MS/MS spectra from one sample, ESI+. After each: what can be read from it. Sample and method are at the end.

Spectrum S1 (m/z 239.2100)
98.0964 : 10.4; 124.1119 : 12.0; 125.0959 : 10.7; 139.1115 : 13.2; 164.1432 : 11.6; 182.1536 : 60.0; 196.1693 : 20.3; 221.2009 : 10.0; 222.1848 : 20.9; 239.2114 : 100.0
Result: Ion formula C14H27N2O+; adduct and structure open. (p = 0.95). RT = 2720 s.
Peak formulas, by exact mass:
m/z 98.0964 C6H12N+
m/z 124.1119 C8H14N+
m/z 125.0959 C8H13O+
m/z 139.1115 C9H15O+
m/z 164.1432 C11H18N+ loss of C3H9NO
m/z 182.1536 C11H20NO+ loss of C3H7N
m/z 196.1693 C12H22NO+ loss of C2H5N
m/z 221.2009 C14H25N2+ loss of H2O
m/z 222.1848 C14H24NO+ loss of NH3
m/z 239.2114 C14H27N2O+ (precursor)

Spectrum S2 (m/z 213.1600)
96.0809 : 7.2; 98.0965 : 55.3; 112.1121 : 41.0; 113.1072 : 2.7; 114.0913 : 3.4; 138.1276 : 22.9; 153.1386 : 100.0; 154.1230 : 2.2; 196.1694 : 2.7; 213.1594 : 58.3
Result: C11H21N2O2+; most likely C11H20N2O2 as [M+H]+. No structure assigned. (p = 0.90). RT = 2724 s.
Peak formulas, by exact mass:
m/z 96.0809 C6H10N+
m/z 98.0965 C6H12N+
m/z 112.1121 C7H14N+
m/z 138.1276 C9H16N+ loss of C2H5NO2
m/z 153.1386 C9H17N2+ loss of C2H4O2
m/z 213.1594 C11H21N2O2+ (precursor)

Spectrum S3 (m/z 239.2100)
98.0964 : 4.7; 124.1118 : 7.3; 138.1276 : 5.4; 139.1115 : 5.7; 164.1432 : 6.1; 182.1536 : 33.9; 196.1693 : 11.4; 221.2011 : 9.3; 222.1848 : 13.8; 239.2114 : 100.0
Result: Ion formula C14H27N2O+; adduct and structure open. (p = 0.95). RT = 2657 s.
Peak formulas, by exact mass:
m/z 98.0964 C6H12N+
m/z 124.1118 C8H14N+
m/z 138.1276 C9H16N+
m/z 139.1115 C9H15O+
m/z 164.1432 C11H18N+ loss of C3H9NO
m/z 182.1536 C11H20NO+ loss of C3H7N
m/z 196.1693 C12H22NO+ loss of C2H5N
m/z 221.2011 C14H25N2+ loss of H2O
m/z 222.1848 C14H24NO+ loss of NH3
m/z 239.2114 C14H27N2O+ (precursor)

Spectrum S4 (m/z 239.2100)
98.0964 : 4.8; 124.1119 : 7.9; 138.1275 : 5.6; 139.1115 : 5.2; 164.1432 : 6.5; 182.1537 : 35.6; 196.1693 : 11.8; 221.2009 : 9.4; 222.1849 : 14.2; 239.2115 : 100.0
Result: Ion formula C14H27N2O+; adduct and structure open. (p = 0.95). RT = 2588 s.
Peak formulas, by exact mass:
m/z 98.0964 C6H12N+
m/z 124.1119 C8H14N+
m/z 138.1275 C9H16N+
m/z 139.1115 C9H15O+
m/z 164.1432 C11H18N+ loss of C3H9NO
m/z 182.1537 C11H20NO+ loss of C3H7N
m/z 196.1693 C12H22NO+ loss of C2H5N
m/z 221.2009 C14H25N2+ loss of H2O
m/z 222.1849 C14H24NO+ loss of NH3
m/z 239.2115 C14H27N2O+ (precursor)

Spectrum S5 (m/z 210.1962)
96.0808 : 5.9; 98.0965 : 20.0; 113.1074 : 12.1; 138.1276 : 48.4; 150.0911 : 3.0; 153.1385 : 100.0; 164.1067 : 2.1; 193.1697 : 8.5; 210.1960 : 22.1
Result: C12H24N3+; most likely C12H23N3 as [M+H]+. No structure assigned. (p = 0.85). RT = 2772 s.
Peak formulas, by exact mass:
m/z 96.0808 C6H10N+
m/z 98.0965 C6H12N+
m/z 113.1074 C6H13N2+ loss of C6H11N
m/z 138.1276 C9H16N+ loss of C3H8N2
m/z 153.1385 C9H17N2+ loss of C3H7N
m/z 193.1697 C12H21N2+ loss of NH3
m/z 210.1960 C12H24N3+ (precursor)

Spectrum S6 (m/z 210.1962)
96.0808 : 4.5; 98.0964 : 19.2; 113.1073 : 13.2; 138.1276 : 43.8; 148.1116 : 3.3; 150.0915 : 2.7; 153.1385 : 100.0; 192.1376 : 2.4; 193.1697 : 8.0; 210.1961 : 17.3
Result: C12H24N3+; most likely C12H23N3 as [M+H]+. No structure assigned. (p = 0.85). RT = 2896 s.
Peak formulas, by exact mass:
m/z 96.0808 C6H10N+
m/z 98.0964 C6H12N+
m/z 113.1073 C6H13N2+ loss of C6H11N
m/z 138.1276 C9H16N+ loss of C3H8N2
m/z 153.1385 C9H17N2+ loss of C3H7N
m/z 193.1697 C12H21N2+ loss of NH3
m/z 210.1961 C12H24N3+ (precursor)

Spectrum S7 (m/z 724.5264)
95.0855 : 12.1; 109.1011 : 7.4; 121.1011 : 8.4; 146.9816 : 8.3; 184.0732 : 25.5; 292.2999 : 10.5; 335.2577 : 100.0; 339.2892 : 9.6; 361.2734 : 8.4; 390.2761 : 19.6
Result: Ion formula C41H75NO7P+; adduct and structure open. (p = 0.97). RT = 2661 s.
Peak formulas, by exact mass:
m/z 95.0855 C7H11+
m/z 109.1011 C8H13+
m/z 121.1011 C9H13+
m/z 184.0732 C5H15NO4P+
m/z 292.2999 C20H38N+
m/z 335.2577 C21H35O3+
m/z 339.2892 C21H39O3+
m/z 361.2734 C23H37O3+
m/z 390.2761 C20H41NO4P+

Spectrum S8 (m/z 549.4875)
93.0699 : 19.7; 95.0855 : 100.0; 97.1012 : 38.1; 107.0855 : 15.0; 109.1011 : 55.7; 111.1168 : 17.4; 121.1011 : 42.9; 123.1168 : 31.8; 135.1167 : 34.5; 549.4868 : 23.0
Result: C35H65O4+; most likely C35H66O5 as [M+H-H2O]+. No structure assigned. Class: Glycerolipids. (p = 0.91). RT = 2934 s.
Peak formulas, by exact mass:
m/z 93.0699 C7H9+
m/z 95.0855 C7H11+
m/z 97.1012 C7H13+
m/z 107.0855 C8H11+
m/z 109.1011 C8H13+
m/z 111.1168 C8H15+
m/z 121.1011 C9H13+
m/z 123.1168 C9H15+
m/z 135.1167 C10H15+
m/z 549.4868 C35H65O4+ (precursor)

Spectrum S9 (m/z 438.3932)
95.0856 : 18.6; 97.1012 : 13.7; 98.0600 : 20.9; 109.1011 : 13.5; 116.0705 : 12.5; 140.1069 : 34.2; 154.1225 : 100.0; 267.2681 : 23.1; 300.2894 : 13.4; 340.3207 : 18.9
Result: C27H52NO3+; most likely C27H51NO3 as [M+H]+. No structure assigned. Class: Fatty Acyls. (p = 0.92). RT = 3025 s.
Peak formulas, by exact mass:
m/z 95.0856 C7H11+
m/z 97.1012 C7H13+
m/z 98.0600 C5H8NO+
m/z 109.1011 C8H13+
m/z 116.0705 C5H10NO2+
m/z 140.1069 C8H14NO+
m/z 154.1225 C9H16NO+
m/z 267.2681 C18H35O+
m/z 300.2894 C18H38NO2+
m/z 340.3207 C21H42NO2+ loss of C6H10O
Possible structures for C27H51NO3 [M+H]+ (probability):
CCCCCCCCCCCCCCCCCC(=O)ON1C(C)(C)CC(=O)CC1(C)C (in silico) (0.17)
something else (0.83)

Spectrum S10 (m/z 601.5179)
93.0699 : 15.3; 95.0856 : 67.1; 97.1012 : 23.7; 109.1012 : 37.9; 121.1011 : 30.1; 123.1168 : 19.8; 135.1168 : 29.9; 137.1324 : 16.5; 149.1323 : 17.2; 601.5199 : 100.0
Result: C39H69O4+; most likely C39H70O5 as [M+H-H2O]+. No structure assigned. Class: Glycerolipids. (p = 0.90). RT = 2845 s.
Peak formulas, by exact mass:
m/z 93.0699 C7H9+
m/z 95.0856 C7H11+
m/z 97.1012 C7H13+
m/z 109.1012 C8H13+
m/z 121.1011 C9H13+
m/z 123.1168 C9H15+
m/z 135.1168 C10H15+
m/z 137.1324 C10H17+
m/z 149.1323 C11H17+
m/z 601.5199 C39H69O4+ (precursor)

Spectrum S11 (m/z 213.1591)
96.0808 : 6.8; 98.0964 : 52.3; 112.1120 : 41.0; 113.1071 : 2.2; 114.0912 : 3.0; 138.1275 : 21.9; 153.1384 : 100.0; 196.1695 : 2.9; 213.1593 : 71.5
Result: C11H21N2O2+; most likely C11H20N2O2 as [M+H]+. No structure assigned. (p = 0.90). RT = 2589 s.
Peak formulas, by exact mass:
m/z 96.0808 C6H10N+
m/z 98.0964 C6H12N+
m/z 112.1120 C7H14N+
m/z 138.1275 C9H16N+ loss of C2H5NO2
m/z 153.1384 C9H17N2+ loss of C2H4O2
m/z 213.1593 C11H21N2O2+ (precursor)

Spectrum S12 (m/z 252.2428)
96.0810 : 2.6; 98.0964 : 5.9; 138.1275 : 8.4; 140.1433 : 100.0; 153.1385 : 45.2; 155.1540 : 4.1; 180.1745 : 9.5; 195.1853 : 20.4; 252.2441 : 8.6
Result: C15H30N3+; most likely C15H29N3 as [M+H]+. No structure assigned. (p = 0.98). RT = 2991 s.
Peak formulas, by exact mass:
m/z 98.0964 C6H12N+
m/z 138.1275 C9H16N+
m/z 140.1433 C9H18N+
m/z 153.1385 C9H17N2+ loss of C6H13N
m/z 155.1540 C9H19N2+ loss of C6H11N
m/z 180.1745 C12H22N+ loss of C3H8N2
m/z 195.1853 C12H23N2+ loss of C3H7N
m/z 252.2441 C15H30N3+ (precursor)

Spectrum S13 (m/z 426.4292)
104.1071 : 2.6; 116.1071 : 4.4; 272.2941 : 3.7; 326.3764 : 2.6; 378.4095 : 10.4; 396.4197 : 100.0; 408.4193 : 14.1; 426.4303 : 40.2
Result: C27H56NO2+; most likely C27H55NO2 as [M+H]+. No structure assigned. (p = 0.95). RT = 3037 s.
Peak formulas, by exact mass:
m/z 116.1071 C6H14NO+
m/z 378.4095 C26H52N+ loss of CH4O2
m/z 396.4197 C26H54NO+ loss of CH2O
m/z 408.4193 C27H54NO+ loss of H2O
m/z 426.4303 C27H56NO2+ (precursor)

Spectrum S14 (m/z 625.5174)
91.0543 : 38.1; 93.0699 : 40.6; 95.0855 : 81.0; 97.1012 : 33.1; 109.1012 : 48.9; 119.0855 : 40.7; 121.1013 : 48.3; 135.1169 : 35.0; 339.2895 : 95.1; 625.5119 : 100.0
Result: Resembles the [M+H-H2O]+ spectrum of DG 36:6 (m/z 595.4721); the precursor differs by +C2H6. 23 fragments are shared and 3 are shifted. That gives C41H69O4+. The link is tentative. RT = 2850 s.
Peak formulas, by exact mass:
m/z 91.0543 C7H7+
m/z 93.0699 C7H9+
m/z 95.0855 C7H11+
m/z 97.1012 C7H13+
m/z 109.1012 C8H13+
m/z 119.0855 C9H11+
m/z 121.1013 C9H13+
m/z 135.1169 C10H15+
m/z 625.5119 C41H69O4+ (precursor)

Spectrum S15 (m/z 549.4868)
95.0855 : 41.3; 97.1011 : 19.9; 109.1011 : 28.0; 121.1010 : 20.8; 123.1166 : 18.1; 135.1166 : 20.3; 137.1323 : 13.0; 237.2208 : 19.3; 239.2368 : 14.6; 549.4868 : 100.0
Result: C35H65O4+; most likely C35H66O5 as [M+H-H2O]+. No structure assigned. Class: Glycerolipids. (p = 0.92). RT = 2721 s.
Peak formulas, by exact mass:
m/z 95.0855 C7H11+
m/z 97.1011 C7H13+
m/z 109.1011 C8H13+
m/z 121.1010 C9H13+
m/z 123.1166 C9H15+
m/z 135.1166 C10H15+
m/z 137.1323 C10H17+
m/z 237.2208 C16H29O+
m/z 239.2368 C16H31O+
m/z 549.4868 C35H65O4+ (precursor)

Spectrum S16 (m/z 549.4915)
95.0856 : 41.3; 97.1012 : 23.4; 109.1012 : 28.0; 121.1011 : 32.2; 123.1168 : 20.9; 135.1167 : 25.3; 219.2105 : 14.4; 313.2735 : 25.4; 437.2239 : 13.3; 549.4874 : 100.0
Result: C35H65O4+; most likely C35H66O5 as [M+H-H2O]+. No structure assigned. (p = 0.90). RT = 2783 s.
Peak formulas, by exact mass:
m/z 95.0856 C7H11+
m/z 97.1012 C7H13+
m/z 109.1012 C8H13+
m/z 121.1011 C9H13+
m/z 123.1168 C9H15+
m/z 135.1167 C10H15+
m/z 219.2105 C16H27+
m/z 313.2735 C19H37O3+
m/z 549.4874 C35H65O4+ (precursor)

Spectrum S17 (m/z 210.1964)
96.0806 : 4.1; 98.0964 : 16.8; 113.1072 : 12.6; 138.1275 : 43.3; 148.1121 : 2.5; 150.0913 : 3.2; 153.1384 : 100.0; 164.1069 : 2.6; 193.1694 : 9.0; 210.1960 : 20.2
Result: C12H24N3+; most likely C12H23N3 as [M+H]+. No structure assigned. (p = 0.85). RT = 2647 s.
Peak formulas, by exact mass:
m/z 96.0806 C6H10N+
m/z 98.0964 C6H12N+
m/z 113.1072 C6H13N2+ loss of C6H11N
m/z 138.1275 C9H16N+ loss of C3H8N2
m/z 153.1384 C9H17N2+ loss of C3H7N
m/z 193.1694 C12H21N2+ loss of NH3
m/z 210.1960 C12H24N3+ (precursor)

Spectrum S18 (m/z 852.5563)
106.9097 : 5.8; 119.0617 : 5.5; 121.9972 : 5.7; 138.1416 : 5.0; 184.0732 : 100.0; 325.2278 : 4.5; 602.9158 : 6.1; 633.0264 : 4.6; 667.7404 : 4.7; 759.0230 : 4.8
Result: Level 3: PC 42:11 | C50H78NO8P | [M+H]+. RT = 2804 s.
Peak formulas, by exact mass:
m/z 184.0732 C5H15NO4P+

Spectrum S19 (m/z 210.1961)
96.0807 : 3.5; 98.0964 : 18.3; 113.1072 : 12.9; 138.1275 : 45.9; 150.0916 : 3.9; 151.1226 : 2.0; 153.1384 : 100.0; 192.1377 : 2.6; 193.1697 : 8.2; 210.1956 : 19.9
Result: C12H24N3+; most likely C12H23N3 as [M+H]+. No structure assigned. (p = 0.85). RT = 2710 s.
Peak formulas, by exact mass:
m/z 98.0964 C6H12N+
m/z 113.1072 C6H13N2+ loss of C6H11N
m/z 138.1275 C9H16N+ loss of C3H8N2
m/z 153.1384 C9H17N2+ loss of C3H7N
m/z 193.1697 C12H21N2+ loss of NH3
m/z 210.1956 C12H24N3+ (precursor)

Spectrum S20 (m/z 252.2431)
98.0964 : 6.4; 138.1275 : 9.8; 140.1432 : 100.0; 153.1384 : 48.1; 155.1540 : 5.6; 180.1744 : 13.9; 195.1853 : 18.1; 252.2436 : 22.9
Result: C15H30N3+; most likely C15H29N3 as [M+H]+. No structure assigned. (p = 0.98). RT = 2903 s.
Peak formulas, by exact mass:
m/z 98.0964 C6H12N+
m/z 138.1275 C9H16N+
m/z 140.1432 C9H18N+
m/z 153.1384 C9H17N2+ loss of C6H13N
m/z 155.1540 C9H19N2+ loss of C6H11N
m/z 180.1744 C12H22N+ loss of C3H8N2
m/z 195.1853 C12H23N2+ loss of C3H7N
m/z 252.2436 C15H30N3+ (precursor)

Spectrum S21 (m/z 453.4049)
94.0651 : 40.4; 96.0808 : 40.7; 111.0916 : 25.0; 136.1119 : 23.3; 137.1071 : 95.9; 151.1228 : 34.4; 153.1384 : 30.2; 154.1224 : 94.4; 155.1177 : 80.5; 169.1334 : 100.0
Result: Ion formula C27H53N2O3+; adduct and structure open. (p = 0.93). RT = 2889 s.
Peak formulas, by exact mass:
m/z 94.0651 C6H8N+
m/z 96.0808 C6H10N+
m/z 111.0916 C6H11N2+
m/z 136.1119 C9H14N+
m/z 137.1071 C8H13N2+
m/z 151.1228 C9H15N2+
m/z 153.1384 C9H17N2+
m/z 154.1224 C9H16NO+
m/z 155.1177 C8H15N2O+
m/z 169.1334 C9H17N2O+

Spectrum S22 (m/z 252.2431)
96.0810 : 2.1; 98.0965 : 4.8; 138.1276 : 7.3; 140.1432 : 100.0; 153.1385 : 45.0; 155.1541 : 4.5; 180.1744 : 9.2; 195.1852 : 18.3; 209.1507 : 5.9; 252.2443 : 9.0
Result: C15H30N3+; most likely C15H29N3 as [M+H]+. No structure assigned. (p = 0.98). RT = 2616 s.
Peak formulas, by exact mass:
m/z 98.0965 C6H12N+
m/z 138.1276 C9H16N+
m/z 140.1432 C9H18N+
m/z 153.1385 C9H17N2+ loss of C6H13N
m/z 155.1541 C9H19N2+ loss of C6H11N
m/z 180.1744 C12H22N+ loss of C3H8N2
m/z 195.1852 C12H23N2+ loss of C3H7N
m/z 252.2443 C15H30N3+ (precursor)

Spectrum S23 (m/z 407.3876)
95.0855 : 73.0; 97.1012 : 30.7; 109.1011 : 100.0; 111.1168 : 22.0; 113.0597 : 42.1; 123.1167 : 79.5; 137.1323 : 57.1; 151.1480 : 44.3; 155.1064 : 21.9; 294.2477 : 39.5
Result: C27H51O2+; most likely C27H50O2 as [M+H]+. No structure assigned. (p = 0.91). RT = 2971 s.
Peak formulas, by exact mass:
m/z 95.0855 C7H11+
m/z 97.1012 C7H13+
m/z 109.1011 C8H13+
m/z 111.1168 C8H15+
m/z 113.0597 C6H9O2+
m/z 123.1167 C9H15+
m/z 137.1323 C10H17+
m/z 151.1480 C11H19+
m/z 155.1064 C9H15O2+
Possible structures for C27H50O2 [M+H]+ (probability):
CCCCCCCCCCCCCCCCCCCCCCC1=CC(C)OC1=O (in silico) (0.07)
something else (0.93)

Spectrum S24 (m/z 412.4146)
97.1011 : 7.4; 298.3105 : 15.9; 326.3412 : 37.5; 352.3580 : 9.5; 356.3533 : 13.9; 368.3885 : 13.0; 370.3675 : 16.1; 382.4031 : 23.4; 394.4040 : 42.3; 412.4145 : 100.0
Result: C26H54NO2+; most likely C26H53NO2 as [M+H]+. No structure assigned. (p = 0.82). RT = 2830 s.
Peak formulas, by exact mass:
m/z 97.1011 C7H13+
m/z 298.3105 C19H40NO+
m/z 326.3412 C21H44NO+ loss of C5H10O
m/z 352.3580 C23H46NO+ loss of C3H8O
m/z 356.3533 C22H46NO2+ loss of C4H8
m/z 368.3885 C24H50NO+ loss of C2H4O
m/z 370.3675 C23H48NO2+ loss of C3H6
m/z 382.4031 C25H52NO+ loss of CH2O
m/z 394.4040 C26H52NO+ loss of H2O
m/z 412.4145 C26H54NO2+ (precursor)

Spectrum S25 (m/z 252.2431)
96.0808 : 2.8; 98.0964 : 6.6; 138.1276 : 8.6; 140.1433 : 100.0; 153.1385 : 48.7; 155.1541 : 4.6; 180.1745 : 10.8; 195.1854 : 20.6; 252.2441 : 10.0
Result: C15H30N3+; most likely C15H29N3 as [M+H]+. No structure assigned. (p = 0.98). RT = 2749 s.
Peak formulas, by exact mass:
m/z 98.0964 C6H12N+
m/z 138.1276 C9H16N+
m/z 140.1433 C9H18N+
m/z 153.1385 C9H17N2+ loss of C6H13N
m/z 155.1541 C9H19N2+ loss of C6H11N
m/z 180.1745 C12H22N+ loss of C3H8N2
m/z 195.1854 C12H23N2+ loss of C3H7N
m/z 252.2441 C15H30N3+ (precursor)

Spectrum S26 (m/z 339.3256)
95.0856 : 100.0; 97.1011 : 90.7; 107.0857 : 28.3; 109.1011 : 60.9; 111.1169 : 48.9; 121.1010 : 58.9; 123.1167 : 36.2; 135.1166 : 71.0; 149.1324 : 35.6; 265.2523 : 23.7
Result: C22H43O2+; most likely C22H42O2 as [M+H]+. No structure assigned. (p = 0.92). RT = 2654 s.
Peak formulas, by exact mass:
m/z 95.0856 C7H11+
m/z 97.1011 C7H13+
m/z 107.0857 C8H11+
m/z 109.1011 C8H13+
m/z 111.1169 C8H15+
m/z 121.1010 C9H13+
m/z 123.1167 C9H15+
m/z 135.1166 C10H15+
m/z 149.1324 C11H17+
m/z 265.2523 C18H33O+ loss of C4H10O

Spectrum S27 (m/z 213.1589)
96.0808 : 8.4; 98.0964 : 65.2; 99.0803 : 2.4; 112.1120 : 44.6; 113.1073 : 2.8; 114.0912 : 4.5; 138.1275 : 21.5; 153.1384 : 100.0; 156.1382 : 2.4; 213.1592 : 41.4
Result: C11H21N2O2+; most likely C11H20N2O2 as [M+H]+. No structure assigned. (p = 0.90). RT = 2804 s.
Peak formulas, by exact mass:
m/z 96.0808 C6H10N+
m/z 98.0964 C6H12N+
m/z 112.1120 C7H14N+
m/z 114.0912 C6H12NO+ loss of C5H9NO
m/z 138.1275 C9H16N+ loss of C2H5NO2
m/z 153.1384 C9H17N2+ loss of C2H4O2
m/z 213.1592 C11H21N2O2+ (precursor)

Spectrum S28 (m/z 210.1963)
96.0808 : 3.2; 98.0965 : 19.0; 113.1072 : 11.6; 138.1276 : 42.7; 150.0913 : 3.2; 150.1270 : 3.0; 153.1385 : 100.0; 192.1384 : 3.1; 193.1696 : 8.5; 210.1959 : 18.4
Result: C12H24N3+; most likely C12H23N3 as [M+H]+. No structure assigned. (p = 0.85). RT = 2835 s.
Peak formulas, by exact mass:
m/z 98.0965 C6H12N+
m/z 113.1072 C6H13N2+ loss of C6H11N
m/z 138.1276 C9H16N+ loss of C3H8N2
m/z 153.1385 C9H17N2+ loss of C3H7N
m/z 193.1696 C12H21N2+ loss of NH3
m/z 210.1959 C12H24N3+ (precursor)

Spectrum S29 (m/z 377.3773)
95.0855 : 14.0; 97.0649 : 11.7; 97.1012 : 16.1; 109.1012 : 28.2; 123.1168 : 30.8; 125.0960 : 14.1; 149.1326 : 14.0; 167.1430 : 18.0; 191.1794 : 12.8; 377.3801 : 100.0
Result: Best ion formula, uncertain: C26H49O+. (p = 0.81). RT = 2900 s.
Peak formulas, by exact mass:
m/z 95.0855 C7H11+
m/z 97.0649 C6H9O+
m/z 97.1012 C7H13+
m/z 109.1012 C8H13+
m/z 123.1168 C9H15+
m/z 125.0960 C8H13O+
m/z 149.1326 C11H17+
m/z 167.1430 C11H19O+
m/z 191.1794 C14H23+
m/z 377.3801 C26H49O+ (precursor)

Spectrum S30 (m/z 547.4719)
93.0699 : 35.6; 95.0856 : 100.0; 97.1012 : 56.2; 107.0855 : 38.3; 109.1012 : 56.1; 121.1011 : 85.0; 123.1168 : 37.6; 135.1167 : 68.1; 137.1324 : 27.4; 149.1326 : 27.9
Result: C35H63O4+; most likely C35H64O5 as [M+H-H2O]+. No structure assigned. (p = 0.91). RT = 3022 s.
Peak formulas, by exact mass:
m/z 93.0699 C7H9+
m/z 95.0856 C7H11+
m/z 97.1012 C7H13+
m/z 107.0855 C8H11+
m/z 109.1012 C8H13+
m/z 121.1011 C9H13+
m/z 123.1168 C9H15+
m/z 135.1167 C10H15+
m/z 137.1324 C10H17+
m/z 149.1326 C11H17+

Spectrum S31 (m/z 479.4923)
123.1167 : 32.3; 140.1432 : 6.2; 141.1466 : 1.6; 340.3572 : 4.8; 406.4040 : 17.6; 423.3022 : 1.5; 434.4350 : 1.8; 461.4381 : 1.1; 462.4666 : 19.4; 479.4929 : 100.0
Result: C31H63N2O+; most likely C31H62N2O as [M+H]+. No structure assigned. (p = 0.98). RT = 2595 s.
Peak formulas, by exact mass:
m/z 123.1167 C9H15+
m/z 140.1432 C9H18N+
m/z 340.3572 C22H46NO+
m/z 406.4040 C27H52NO+ loss of C4H11N
m/z 434.4350 C29H56NO+ loss of C2H7N
m/z 462.4666 C31H60NO+ loss of NH3
m/z 479.4929 C31H63N2O+ (precursor)
Possible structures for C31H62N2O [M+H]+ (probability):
CCCCCCCCCCCCCCCCCCCCCC(=O)NC1CC(C)(C)NC(C)(C)C1 (in silico) (0.22)
something else (0.78)

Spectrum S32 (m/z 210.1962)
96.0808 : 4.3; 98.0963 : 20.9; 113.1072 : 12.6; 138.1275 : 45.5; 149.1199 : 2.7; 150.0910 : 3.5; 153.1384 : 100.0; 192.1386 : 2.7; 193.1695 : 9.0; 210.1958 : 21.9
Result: C12H24N3+; most likely C12H23N3 as [M+H]+. No structure assigned. (p = 0.85). RT = 2956 s.
Peak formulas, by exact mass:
m/z 96.0808 C6H10N+
m/z 98.0963 C6H12N+
m/z 113.1072 C6H13N2+ loss of C6H11N
m/z 138.1275 C9H16N+ loss of C3H8N2
m/z 153.1384 C9H17N2+ loss of C3H7N
m/z 193.1695 C12H21N2+ loss of NH3
m/z 210.1958 C12H24N3+ (precursor)

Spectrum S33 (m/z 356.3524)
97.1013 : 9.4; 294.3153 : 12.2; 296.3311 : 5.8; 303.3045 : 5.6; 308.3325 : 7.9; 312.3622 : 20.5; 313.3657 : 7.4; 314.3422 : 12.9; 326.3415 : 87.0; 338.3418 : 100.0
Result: C22H46NO2+; most likely C22H45NO2 as [M+H]+. No structure assigned. (p = 0.95). RT = 2791 s.
Peak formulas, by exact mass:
m/z 97.1013 C7H13+
m/z 294.3153 C20H40N+ loss of C2H6O2
m/z 296.3311 C20H42N+ loss of C2H4O2
m/z 303.3045 C22H39+ loss of 2 H2O + NH3
m/z 308.3325 C21H42N+ loss of CH4O2
m/z 312.3622 C21H46N+ loss of CO2
m/z 314.3422 C20H44NO+ loss of C2H2O
m/z 326.3415 C21H44NO+ loss of CH2O
m/z 338.3418 C22H44NO+ loss of H2O
Possible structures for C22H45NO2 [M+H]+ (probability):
n-oleyldiethanolamine, CCCCCCCCC=CCCCCCCCCN(CCO)CCO (0.12)
something else (0.88)

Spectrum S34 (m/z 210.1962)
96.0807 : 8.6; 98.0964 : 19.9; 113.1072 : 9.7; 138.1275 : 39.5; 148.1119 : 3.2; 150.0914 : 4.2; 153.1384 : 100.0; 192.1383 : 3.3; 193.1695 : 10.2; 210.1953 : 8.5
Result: C12H24N3+; most likely C12H23N3 as [M+H]+. No structure assigned. (p = 0.85). RT = 3017 s.
Peak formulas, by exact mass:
m/z 96.0807 C6H10N+
m/z 98.0964 C6H12N+
m/z 113.1072 C6H13N2+ loss of C6H11N
m/z 138.1275 C9H16N+ loss of C3H8N2
m/z 153.1384 C9H17N2+ loss of C3H7N
m/z 193.1695 C12H21N2+ loss of NH3
m/z 210.1953 C12H24N3+ (precursor)

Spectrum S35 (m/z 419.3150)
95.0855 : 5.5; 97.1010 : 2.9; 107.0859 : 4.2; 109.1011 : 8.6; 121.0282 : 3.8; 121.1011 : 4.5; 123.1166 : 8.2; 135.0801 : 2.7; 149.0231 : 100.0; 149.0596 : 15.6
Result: C26H43O4+; most likely C26H42O4 as [M+H]+. No structure assigned. Class: Benzene and substituted derivatives. (p = 0.91). RT = 2603 s.
Peak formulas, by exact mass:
m/z 95.0855 C7H11+
m/z 107.0859 C8H11+
m/z 109.1011 C8H13+
m/z 121.1011 C9H13+
m/z 123.1166 C9H15+
m/z 149.0231 C8H5O3+
m/z 149.0596 C9H9O2+
Possible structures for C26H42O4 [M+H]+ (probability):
Diisononyl phthalate, CC(C)CCCCCCOC(=O)c1ccccc1C(=O)OCCCCCCC(C)C (0.30)
Octyl decyl phthalate, CCCCCCCCCCOC(=O)c1ccccc1C(=O)OCCCCCCCC (0.03)
Dinonyl phthalate, CCCCCCCCCOC(=O)c1ccccc1C(=O)OCCCCCCCCC (0.03)
something else (0.64)

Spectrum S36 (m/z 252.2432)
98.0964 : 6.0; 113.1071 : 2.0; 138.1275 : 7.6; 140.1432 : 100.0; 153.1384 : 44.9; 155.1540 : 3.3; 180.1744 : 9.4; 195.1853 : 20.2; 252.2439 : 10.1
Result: C15H30N3+; most likely C15H29N3 as [M+H]+. No structure assigned. (p = 0.98). RT = 2811 s.
Peak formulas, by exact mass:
m/z 98.0964 C6H12N+
m/z 138.1275 C9H16N+
m/z 140.1432 C9H18N+
m/z 153.1384 C9H17N2+ loss of C6H13N
m/z 180.1744 C12H22N+ loss of C3H8N2
m/z 195.1853 C12H23N2+ loss of C3H7N
m/z 252.2439 C15H30N3+ (precursor)

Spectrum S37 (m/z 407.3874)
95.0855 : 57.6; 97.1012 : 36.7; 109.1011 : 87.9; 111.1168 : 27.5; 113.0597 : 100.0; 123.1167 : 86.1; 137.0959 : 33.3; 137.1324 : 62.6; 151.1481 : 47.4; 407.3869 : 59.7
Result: Ion formula C27H51O2+; adduct and structure open. (p = 0.94). RT = 2847 s.
Peak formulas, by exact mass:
m/z 95.0855 C7H11+
m/z 97.1012 C7H13+
m/z 109.1011 C8H13+
m/z 111.1168 C8H15+
m/z 113.0597 C6H9O2+
m/z 123.1167 C9H15+
m/z 137.0959 C9H13O+
m/z 137.1324 C10H17+
m/z 151.1481 C11H19+
m/z 407.3869 C27H51O2+ (precursor)

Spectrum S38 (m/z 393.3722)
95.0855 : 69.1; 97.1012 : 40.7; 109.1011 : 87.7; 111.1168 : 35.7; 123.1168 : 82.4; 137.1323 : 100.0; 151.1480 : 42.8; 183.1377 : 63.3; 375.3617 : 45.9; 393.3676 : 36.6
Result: Best ion formula, uncertain: C26H49O2+. (p = 0.82). RT = 2800 s.
Peak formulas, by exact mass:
m/z 95.0855 C7H11+
m/z 97.1012 C7H13+
m/z 109.1011 C8H13+
m/z 111.1168 C8H15+
m/z 123.1168 C9H15+
m/z 137.1323 C10H17+
m/z 151.1480 C11H19+
m/z 183.1377 C11H19O2+
m/z 375.3617 C26H47O+ loss of H2O

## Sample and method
Sample origin: Homo sapiens
Acquired on: LTQ Orbitrap Velos
Study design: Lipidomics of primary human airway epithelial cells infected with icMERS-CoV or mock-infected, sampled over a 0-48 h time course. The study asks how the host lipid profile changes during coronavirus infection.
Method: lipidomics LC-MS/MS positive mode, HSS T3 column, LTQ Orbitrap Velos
Treatment: icMERS-CoV infection
Time: 0 h
Material: primary human airway epithelial cells
Project: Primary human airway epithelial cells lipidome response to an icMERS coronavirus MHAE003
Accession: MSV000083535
